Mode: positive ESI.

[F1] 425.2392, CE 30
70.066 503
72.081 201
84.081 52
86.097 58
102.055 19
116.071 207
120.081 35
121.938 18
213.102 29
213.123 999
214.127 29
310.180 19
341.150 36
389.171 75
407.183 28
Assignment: Composition C20H33N4O6+; not identified further. Confidence 0.99. RT 5.6 min.

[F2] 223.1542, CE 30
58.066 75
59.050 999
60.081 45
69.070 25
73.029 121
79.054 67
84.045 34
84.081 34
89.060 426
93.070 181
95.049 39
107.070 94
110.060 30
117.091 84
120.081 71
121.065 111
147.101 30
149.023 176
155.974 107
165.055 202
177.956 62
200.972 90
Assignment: Ion C10H23O5+, likely [M+H]+ of C10H22O5; structure open. Confidence 0.95. RT 5.6 min.
Structure candidates for C10H22O5 [M+H]+, most likely first: 13% CC(O)COC(C)COCCOCCO (in silico) | 4% 2-[2-[2-(2-hydroxyethoxy)ethoxy]propoxy]propan-1-ol, CC(CO)OCC(C)OCCOCCO | 4% Tetraglyme, COCCOCCOCCOCCOC | 79% none of these

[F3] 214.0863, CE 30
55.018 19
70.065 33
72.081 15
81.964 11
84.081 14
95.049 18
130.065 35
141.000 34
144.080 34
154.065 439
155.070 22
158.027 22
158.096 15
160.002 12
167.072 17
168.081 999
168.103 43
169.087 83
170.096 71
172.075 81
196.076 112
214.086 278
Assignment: Ion C13H12NO2+, likely [M+H]+ of C13H11NO2; structure open. Confidence 0.92. RT 5.6 min.
Structure candidates for C13H11NO2 [M+H]+, most likely first: 7% 5-(1H-indol-3-yl)penta-2,4-dienoic acid, O=C(O)C=CC=Cc1c[nH]c2ccccc12 | 5% 2-(3H-pyrrolo[1,2-a]indol-3-yl)acetic acid, O=C(O)CC1C=Cn2c1cc1ccccc12 | 88% none of these

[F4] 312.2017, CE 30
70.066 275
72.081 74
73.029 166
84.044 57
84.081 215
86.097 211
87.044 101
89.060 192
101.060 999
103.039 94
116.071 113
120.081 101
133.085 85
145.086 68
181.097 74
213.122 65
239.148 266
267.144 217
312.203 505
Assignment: Composition C13H30NO7+; not identified further. Confidence 0.99. RT 5.5 min.

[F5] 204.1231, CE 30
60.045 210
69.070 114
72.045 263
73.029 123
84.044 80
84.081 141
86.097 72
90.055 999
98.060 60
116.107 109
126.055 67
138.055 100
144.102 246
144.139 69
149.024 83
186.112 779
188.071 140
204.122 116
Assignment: Composition C9H18NO4+; not identified further. Likely class: Carboxylic acids and derivatives. Confidence 1.00. RT 5.5 min.

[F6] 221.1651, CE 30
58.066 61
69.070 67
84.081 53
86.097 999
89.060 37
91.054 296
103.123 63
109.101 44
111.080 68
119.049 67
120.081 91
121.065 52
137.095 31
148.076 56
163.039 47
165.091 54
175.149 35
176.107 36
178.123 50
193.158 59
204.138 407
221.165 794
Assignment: Ion C13H21N2O+, likely [M+H]+ of C13H20N2O; structure open. Confidence 0.95. RT 5.3 min.
Structure candidates for C13H20N2O [M+H]+, most likely first: 23% N-(5-aminopentyl)-2-phenylacetamide, NCCCCCNC(=O)Cc1ccccc1 (in silico) | 77% none of these

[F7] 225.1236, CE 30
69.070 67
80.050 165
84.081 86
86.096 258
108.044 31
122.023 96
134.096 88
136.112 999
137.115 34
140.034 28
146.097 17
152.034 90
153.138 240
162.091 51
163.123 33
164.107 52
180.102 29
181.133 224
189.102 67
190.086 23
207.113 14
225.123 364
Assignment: Ion C11H17N2O3+, likely [M+H]+ of C11H16N2O3; structure open. Confidence 0.95. RT 5.6 min.
Structure candidates for C11H16N2O3 [M+H]+, most likely first: 12% NCCCCCn1c(C=O)ccc1C(=O)O (in silico) | 88% none of these

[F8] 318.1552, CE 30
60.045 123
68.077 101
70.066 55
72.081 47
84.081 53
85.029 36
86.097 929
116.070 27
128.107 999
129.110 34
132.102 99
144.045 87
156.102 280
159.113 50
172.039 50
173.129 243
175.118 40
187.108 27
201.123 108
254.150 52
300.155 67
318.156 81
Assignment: Composition C14H24NO7+; not identified further. Confidence 1.00. RT 5.3 min.

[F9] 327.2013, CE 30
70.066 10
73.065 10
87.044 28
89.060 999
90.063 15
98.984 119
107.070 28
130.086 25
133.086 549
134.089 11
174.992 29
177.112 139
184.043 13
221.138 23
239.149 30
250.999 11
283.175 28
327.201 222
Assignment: Composition C14H31O8+; not identified further. Confidence 1.00. RT 5.4 min.

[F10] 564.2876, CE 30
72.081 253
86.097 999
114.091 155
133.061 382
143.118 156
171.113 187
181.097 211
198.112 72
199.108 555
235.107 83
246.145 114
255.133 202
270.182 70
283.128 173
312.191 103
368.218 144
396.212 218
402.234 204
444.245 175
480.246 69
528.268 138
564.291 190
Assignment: Ion C23H42N5O11+, likely [M+H]+ of C23H41N5O11; structure open. Confidence 0.94. RT 5.3 min.

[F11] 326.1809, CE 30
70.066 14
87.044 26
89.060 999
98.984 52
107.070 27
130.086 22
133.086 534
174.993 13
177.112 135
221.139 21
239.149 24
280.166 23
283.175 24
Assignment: Composition C13H28NO8+; not identified further. Confidence 0.92. RT 5.5 min.

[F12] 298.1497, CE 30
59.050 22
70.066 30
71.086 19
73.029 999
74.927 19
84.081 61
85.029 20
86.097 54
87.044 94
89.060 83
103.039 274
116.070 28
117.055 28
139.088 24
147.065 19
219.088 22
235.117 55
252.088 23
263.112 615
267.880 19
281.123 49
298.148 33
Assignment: Composition C11H24NO8+; not identified further. Confidence 0.98. RT 5.5 min.

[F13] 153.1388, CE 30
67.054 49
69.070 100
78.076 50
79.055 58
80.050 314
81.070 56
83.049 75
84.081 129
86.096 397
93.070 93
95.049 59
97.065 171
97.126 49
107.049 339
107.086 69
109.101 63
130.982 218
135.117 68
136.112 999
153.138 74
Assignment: Composition C9H17N2+; not identified further. Confidence 1.00. RT 5.4 min.

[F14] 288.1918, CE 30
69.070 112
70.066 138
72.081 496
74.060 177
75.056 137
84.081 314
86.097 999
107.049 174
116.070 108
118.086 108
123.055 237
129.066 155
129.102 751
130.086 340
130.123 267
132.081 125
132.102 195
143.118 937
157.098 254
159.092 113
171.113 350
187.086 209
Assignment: Ion C13H26N3O4+, likely [M+H]+ of C13H25N3O4; structure open. Confidence 0.94. RT 5.4 min.
Structure candidates for C13H25N3O4 [M+H]+, most likely first: 7% Gly-Ile-Val, CCC(C)C(NC(=O)CN)C(=O)NC(C(=O)O)C(C)C | 6% Gly-Val-Ile, CCC(C)C(NC(=O)C(NC(=O)CN)C(C)C)C(=O)O | 87% none of these

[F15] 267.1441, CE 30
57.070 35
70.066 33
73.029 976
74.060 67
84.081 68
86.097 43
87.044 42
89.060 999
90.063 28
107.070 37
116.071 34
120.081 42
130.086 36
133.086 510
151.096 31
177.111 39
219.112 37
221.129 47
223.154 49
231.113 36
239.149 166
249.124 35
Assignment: Ion C11H23O7+, likely [M+H]+ of C11H22O7; structure open. Confidence 0.97. RT 5.4 min.
Structure candidates for C11H22O7 [M+H]+, most likely first: 22% O=COCCOCCOCCOCCOCCO (in silico) | 78% none of these

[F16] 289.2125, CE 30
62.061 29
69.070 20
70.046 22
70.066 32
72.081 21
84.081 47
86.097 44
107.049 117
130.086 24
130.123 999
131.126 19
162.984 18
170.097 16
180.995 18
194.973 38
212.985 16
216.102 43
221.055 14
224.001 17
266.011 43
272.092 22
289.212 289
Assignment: Ion C14H29N2O4+, likely [M+H]+ of C14H28N2O4; structure open. Confidence 0.96. RT 5.5 min.

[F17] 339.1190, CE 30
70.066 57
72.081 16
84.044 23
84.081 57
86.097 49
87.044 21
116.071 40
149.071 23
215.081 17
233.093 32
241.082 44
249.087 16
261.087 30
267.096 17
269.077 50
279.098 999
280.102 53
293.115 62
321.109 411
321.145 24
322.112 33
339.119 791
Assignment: Tentative composition C15H19N2O7+. Confidence 0.75. RT 5.3 min.

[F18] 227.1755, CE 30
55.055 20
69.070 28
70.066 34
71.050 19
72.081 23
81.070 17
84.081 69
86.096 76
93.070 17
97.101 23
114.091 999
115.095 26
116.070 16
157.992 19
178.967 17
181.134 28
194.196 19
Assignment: Composition C12H23N2O2+; not identified further. Confidence 0.99. RT 5.2 min.

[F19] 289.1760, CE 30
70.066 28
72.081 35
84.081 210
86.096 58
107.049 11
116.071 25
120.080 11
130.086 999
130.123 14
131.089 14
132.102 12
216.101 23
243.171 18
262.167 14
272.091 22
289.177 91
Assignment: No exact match. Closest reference: ValylIsoleucine, CCC(C)C(NC(=O)C(N)C(C)C)C(=O)O ([M+H]+ 231.1703), shifted by +58.0055 (+C2H2O2). (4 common, 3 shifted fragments) Likely C13H24N2O5, observed as [M+H]+. The scaffold is a hypothesis. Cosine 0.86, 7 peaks. RT 5.2 min.

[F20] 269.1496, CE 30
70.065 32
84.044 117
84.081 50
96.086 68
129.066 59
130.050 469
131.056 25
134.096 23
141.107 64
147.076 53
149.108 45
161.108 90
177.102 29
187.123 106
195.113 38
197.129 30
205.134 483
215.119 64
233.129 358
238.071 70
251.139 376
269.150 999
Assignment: Ion C13H21N2O4+, likely [M+H]+ of C13H20N2O4; structure open. Confidence 0.70. RT 5.4 min.

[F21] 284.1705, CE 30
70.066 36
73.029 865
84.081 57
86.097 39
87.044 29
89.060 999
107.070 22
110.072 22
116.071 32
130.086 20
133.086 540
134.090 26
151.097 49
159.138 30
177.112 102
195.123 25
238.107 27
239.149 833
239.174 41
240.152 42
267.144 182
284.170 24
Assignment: Composition C11H26NO7+; not identified further. Likely class: Carboxylic acids and derivatives. Confidence 0.96. RT 5.4 min.

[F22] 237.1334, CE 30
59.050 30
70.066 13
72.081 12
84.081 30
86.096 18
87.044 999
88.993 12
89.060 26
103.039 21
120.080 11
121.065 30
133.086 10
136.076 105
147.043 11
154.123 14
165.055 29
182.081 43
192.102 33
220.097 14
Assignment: Composition C10H21O6+; not identified further. This ion alone may not settle the call. Confidence 0.91. RT 5.6 min.

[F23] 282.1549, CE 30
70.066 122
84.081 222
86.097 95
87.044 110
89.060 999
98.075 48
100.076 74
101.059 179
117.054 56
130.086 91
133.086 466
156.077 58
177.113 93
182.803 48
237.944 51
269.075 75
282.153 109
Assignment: Composition C11H24NO7+; not identified further. Confidence 0.93. RT 5.2 min.

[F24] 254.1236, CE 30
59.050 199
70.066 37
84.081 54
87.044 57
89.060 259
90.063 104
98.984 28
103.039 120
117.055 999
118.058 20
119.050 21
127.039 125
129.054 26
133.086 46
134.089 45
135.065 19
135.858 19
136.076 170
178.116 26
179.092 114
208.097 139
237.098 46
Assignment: Ion C9H20NO7+, likely [M+NH4]+ of C9H16O7; structure open. Confidence 0.94. RT 5.2 min.

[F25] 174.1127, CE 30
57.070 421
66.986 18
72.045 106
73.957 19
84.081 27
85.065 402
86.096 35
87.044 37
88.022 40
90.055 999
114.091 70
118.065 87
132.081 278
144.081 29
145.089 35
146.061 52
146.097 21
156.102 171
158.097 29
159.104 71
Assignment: Ion C8H16NO3+, likely [M+H]+ of C8H15NO3; structure open. Likely class: Carboxylic acids and derivatives. Confidence 0.97. RT 5.3 min.

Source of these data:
Mass spectrometer: Thermo Scientific Q Exactive Plus
